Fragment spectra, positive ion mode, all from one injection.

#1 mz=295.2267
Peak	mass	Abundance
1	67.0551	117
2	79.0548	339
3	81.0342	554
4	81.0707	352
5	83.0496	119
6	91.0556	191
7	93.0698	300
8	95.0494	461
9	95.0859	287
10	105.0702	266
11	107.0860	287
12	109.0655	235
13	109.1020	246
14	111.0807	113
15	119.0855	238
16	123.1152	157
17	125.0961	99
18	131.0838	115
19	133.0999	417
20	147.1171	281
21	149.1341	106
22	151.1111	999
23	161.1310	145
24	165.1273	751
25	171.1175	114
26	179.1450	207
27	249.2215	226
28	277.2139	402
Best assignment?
Ion formula C18H31O3+; adduct and structure open. Class: Fatty Acyls. Elutes at 7.3 min.
Peak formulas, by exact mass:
  249.2215 = C17H29O+
  165.1273 = C11H17O+
  151.1111 = C10H15O+
  147.1171 = C11H15+
  125.0961 = C8H13O+
  119.0855 = C9H11+
  111.0807 = C7H11O+
  109.1020 = C8H13+
  109.0655 = C7H9O+
  107.0860 = C8H11+
  105.0702 = C8H9+
  95.0859 = C7H11+
  95.0494 = C6H7O+
  93.0698 = C7H9+
  83.0496 = C5H7O+
  81.0707 = C6H9+
  81.0342 = C5H5O+
  79.0548 = C6H7+
  67.0551 = C5H7+

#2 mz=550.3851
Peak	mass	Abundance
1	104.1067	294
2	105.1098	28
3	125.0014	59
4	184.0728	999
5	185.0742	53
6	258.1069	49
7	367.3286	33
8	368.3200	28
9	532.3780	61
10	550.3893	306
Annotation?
[M+H]+ of LPC 20:1, C28H56NO7P (rule-based lipid annotation). Elutes at 7.8 min.
Peak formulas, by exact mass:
  550.3893 = C28H57NO7P+ precursor
  532.3780 = C28H55NO6P+
  184.0728 = C5H15NO4P+
  104.1067 = C5H14NO+

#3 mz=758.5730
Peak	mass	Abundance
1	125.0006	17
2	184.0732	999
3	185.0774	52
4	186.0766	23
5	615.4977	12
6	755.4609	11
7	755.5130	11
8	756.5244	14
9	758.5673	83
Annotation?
phosphatidylcholine; PC 34:2; C42H80NO8P; [M+H]+. Elutes at 9.8 min.
Peak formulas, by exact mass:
  758.5673 = C42H81NO8P+ precursor
  184.0732 = C5H15NO4P+

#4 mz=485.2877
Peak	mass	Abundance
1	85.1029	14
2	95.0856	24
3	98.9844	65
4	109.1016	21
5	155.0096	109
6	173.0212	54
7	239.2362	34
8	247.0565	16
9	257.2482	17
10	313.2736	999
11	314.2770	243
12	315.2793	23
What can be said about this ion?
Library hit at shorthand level: LPG 16:0 | C22H45O9P | [M+H]+. Elutes at 7.1 min.
Peak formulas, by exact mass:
  313.2736 = C19H37O3+
  257.2482 = C16H33O2+
  239.2362 = C16H31O+
  173.0212 = C3H10O6P+
  155.0096 = C3H8O5P+
  109.1016 = C8H13+

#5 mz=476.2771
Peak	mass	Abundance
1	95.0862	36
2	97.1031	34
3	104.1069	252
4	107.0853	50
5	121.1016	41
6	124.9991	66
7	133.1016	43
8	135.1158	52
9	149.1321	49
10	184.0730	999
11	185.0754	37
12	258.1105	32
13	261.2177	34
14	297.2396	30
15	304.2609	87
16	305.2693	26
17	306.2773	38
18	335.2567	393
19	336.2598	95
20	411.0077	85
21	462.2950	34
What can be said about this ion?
Ion formula C23H43NO7P+; adduct and structure open. Class: Glycerophospholipids. Elutes at 6.5 min.
Peak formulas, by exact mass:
  184.0730 = C5H15NO4P+
  149.1321 = C11H17+
  133.1016 = C10H13+
  124.9991 = C2H6O4P+
  121.1016 = C9H13+
  107.0853 = C8H11+
  104.1069 = C5H14NO+

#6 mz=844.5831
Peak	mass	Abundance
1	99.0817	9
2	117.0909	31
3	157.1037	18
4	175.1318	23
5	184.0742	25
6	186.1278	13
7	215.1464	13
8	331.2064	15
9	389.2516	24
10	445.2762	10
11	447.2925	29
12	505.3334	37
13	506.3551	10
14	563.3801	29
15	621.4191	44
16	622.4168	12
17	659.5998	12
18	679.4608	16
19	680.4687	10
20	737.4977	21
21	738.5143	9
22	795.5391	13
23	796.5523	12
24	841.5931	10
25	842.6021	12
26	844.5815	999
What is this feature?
Precursor ion composition C49H83NO8P+; no structure assigned. Elutes at 10.5 min.
Peak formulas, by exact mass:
  844.5815 = C49H83NO8P+ precursor
  622.4168 = C39H59O4P+•
  505.3334 = C29H48NO4P+•
  447.2925 = C33H37N+•
  445.2762 = C33H35N+•
  331.2064 = C24H27O+
  186.1278 = C13H16N+
  184.0742 = C5H15NO4P+
  117.0909 = C6H13O2+

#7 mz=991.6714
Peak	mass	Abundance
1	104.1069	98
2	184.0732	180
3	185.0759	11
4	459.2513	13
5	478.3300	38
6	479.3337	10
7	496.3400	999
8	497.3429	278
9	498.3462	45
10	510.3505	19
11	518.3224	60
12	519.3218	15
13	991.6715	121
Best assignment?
Ion formula C48H101N2O14P2+; adduct and structure open. Elutes at 7.0 min.
Peak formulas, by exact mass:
  991.6715 = C48H101N2O14P2+ precursor
  496.3400 = C24H51NO7P+
  184.0732 = C5H15NO4P+
  104.1069 = C5H14NO+

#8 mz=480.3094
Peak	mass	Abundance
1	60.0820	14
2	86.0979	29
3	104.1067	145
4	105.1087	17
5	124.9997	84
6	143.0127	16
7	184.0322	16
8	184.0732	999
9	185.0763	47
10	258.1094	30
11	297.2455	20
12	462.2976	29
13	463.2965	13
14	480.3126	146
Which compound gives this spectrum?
LPC 15:1, C23H46NO7P, [M+H]+; lysophosphatidylcholine by its class-specific fragments. Elutes at 6.4 min.
Peak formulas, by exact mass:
  480.3126 = C23H47NO7P+ precursor
  184.0732 = C5H15NO4P+
  124.9997 = C2H6O4P+
  104.1067 = C5H14NO+

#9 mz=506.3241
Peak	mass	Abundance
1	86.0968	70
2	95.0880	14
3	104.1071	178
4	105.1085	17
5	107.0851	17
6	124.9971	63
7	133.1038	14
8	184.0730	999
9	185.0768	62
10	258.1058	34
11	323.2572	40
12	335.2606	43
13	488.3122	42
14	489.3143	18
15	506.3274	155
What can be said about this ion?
Fragments are those of a lysophosphatidylcholine. Mass fits LPC 17:2, C25H48NO7P, as [M+H]+. Elutes at 6.6 min.
Peak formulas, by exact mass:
  506.3274 = C25H49NO7P+ precursor
  488.3122 = C25H47NO6P+
  184.0730 = C5H15NO4P+
  104.1071 = C5H14NO+
  86.0968 = C5H12N+

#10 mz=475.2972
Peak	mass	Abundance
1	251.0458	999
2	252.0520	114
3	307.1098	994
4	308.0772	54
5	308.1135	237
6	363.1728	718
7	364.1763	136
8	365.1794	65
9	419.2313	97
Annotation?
C28H44O4P+; most likely C28H43O4P as [M+H]+. No structure assigned. Class: Organic phosphoric acids and derivatives. Elutes at 8.2 min.
Ranked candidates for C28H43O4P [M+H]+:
  bis(2,4-ditert-butylphenyl) hydrogen phosphate, CC(C)(C)c1ccc(OP(=O)(O)Oc2ccc(C(C)(C)C)cc2C(C)(C)C)c(C(C)(C)C)c1, p=30%
  bis(2,6-ditert-butylphenyl) hydrogen phosphate, CC(C)(C)c1cccc(C(C)(C)C)c1OP(=O)(O)Oc1c(C(C)(C)C)cccc1C(C)(C)C, p=7%
  CC(C)(C)CC(C)(C)c1ccc(OP(=O)(O)Oc2ccc(C(C)(C)CC(C)(C)C)cc2)cc1, p=4%
  bis(3,5-ditert-butylphenyl) hydrogen phosphate, CC(C)(C)c1cc(OP(=O)(O)Oc2cc(C(C)(C)C)cc(C(C)(C)C)c2)cc(C(C)(C)C)c1, p=3%
  other, p=56%
Peak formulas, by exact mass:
  363.1728 = C20H28O4P+
  307.1098 = C16H20O4P+
  251.0458 = C12H12O4P+

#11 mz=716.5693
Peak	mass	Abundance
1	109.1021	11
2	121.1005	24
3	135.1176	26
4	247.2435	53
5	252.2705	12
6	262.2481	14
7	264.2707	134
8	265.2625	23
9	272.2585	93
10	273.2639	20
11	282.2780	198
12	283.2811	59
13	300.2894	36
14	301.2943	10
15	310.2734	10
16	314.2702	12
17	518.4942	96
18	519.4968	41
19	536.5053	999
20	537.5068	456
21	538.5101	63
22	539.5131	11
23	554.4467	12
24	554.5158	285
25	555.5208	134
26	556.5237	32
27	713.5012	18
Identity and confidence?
C40H78NO9+; most likely C40H77NO9 as [M+H]+. No structure assigned. Elutes at 10.1 min.
Peak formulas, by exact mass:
  554.5158 = C34H68NO4+
  536.5053 = C34H66NO3+
  518.4942 = C34H64NO2+
  272.2585 = C16H34NO2+

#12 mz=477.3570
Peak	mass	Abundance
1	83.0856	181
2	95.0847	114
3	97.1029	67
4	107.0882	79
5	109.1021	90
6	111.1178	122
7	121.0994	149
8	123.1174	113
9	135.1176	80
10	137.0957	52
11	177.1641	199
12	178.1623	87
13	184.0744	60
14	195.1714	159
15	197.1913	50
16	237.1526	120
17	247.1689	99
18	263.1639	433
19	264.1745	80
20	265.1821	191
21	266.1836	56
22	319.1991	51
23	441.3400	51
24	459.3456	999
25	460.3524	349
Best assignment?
Ion formula C29H49O5+; adduct and structure open. Elutes at 7.4 min.
Peak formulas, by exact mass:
  459.3456 = C29H47O4+
  263.1639 = C16H23O3+
  247.1689 = C16H23O2+
  177.1641 = C13H21+
  137.0957 = C9H13O+
  135.1176 = C10H15+
  123.1174 = C9H15+
  111.1178 = C8H15+
  109.1021 = C8H13+
  95.0847 = C7H11+
  83.0856 = C6H11+

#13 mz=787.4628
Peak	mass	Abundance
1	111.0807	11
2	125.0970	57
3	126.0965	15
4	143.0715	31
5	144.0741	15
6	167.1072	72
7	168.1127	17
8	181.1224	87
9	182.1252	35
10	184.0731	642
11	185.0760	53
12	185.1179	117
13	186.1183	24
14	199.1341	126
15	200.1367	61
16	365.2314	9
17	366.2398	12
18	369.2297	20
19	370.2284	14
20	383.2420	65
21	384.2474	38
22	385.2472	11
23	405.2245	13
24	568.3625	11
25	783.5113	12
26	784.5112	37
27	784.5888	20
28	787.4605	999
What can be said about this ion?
Unknown. Elutes at 9.7 min.

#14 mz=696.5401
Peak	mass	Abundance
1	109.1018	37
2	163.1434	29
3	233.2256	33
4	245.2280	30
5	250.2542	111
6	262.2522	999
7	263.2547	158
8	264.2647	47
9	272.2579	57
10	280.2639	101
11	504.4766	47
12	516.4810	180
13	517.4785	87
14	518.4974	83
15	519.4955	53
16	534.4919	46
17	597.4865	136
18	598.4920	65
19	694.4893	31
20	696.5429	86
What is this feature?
C40H74NO8+; most likely C40H73NO8 as [M+H]+. No structure assigned. Elutes at 10.0 min.
Peak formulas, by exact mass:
  696.5429 = C40H74NO8+ precursor
  597.4865 = C39H65O4+
  517.4785 = C38H61+
  504.4766 = C33H62NO2+
  280.2639 = C18H34NO+
  272.2579 = C16H34NO2+
  262.2522 = C18H32N+

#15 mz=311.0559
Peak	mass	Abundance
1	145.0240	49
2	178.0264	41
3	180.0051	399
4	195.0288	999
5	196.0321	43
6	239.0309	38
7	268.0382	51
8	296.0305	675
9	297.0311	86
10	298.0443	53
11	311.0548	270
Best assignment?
Ion formula C17H11O6+; adduct and structure open. Elutes at 6.1 min.
Peak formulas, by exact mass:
  311.0548 = C17H11O6+ precursor
  195.0288 = C9H7O5+

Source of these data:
Source given for the study: food metagenome
Mass spectrometer: maXis
Study design: Grain, plant, animal-feed and complex food samples from the Global FoodOmics project were profiled by untargeted LC-MS/MS. The design is a survey of many different foods with no intervention.
Food description: beet pulp shreds with molasses 40
Material: Beet_pulp
Extract: ethanol
Method: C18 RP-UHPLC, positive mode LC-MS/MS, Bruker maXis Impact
Project: GFOP - Food - Plate22 grain complex
Tags: Global FoodOmics, GFOP, grain, complex, metabolome, microbiome
MassIVE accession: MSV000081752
